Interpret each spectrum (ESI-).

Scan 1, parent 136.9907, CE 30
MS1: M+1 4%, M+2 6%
**intense (> 25 %)** 79.957; 80.968
**moderate (5–25 %)** 78.984 [CH3O2S- (C2H2O2 lost)]
Annotation: Likely formula C3H6O4S ([M-H]-, ion C3H5O4S-). RT = 3.8 min.
Ranked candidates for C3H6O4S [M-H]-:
0.13 2,2-dioxooxathiolan-5-ol, O=S1(=O)CCC(O)O1
0.06 3-oxopropane-1-sulfonic acid, O=CCCS(=O)(=O)O
0.81 not listed

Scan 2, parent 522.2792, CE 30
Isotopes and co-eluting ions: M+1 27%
**intense (> 25 %)** 152.995 [C3H6O5P-]; 435.250 [C21H40O7P- (C3H5NO2 lost)]
Annotation: [M-H]- of LPS 18:1, C24H46NO9P. RT = 3.9 min

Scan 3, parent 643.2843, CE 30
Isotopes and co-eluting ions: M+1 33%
**intense (> 25 %)** 643.289 [C31H48O12P- precursor]
**faint (≤ 5 %)** 152.997 [C3H6O5P-]; 241.011; 283.240 [C21H31-]; 315.043; 327.233; 463.224 [C25H36O6P-]
Annotation: lysophosphatidylinositol; LPI 22:6; C31H49O12P; [M-H]-. RT = 3.9 min

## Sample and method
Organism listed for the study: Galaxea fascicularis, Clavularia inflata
Instrument: ABI Sciex 6600 TripleTOF
Time: 72 h
Treatment: control (27 °C)
Material: whole coral holobiont
Method: HILIC, negative mode
Sample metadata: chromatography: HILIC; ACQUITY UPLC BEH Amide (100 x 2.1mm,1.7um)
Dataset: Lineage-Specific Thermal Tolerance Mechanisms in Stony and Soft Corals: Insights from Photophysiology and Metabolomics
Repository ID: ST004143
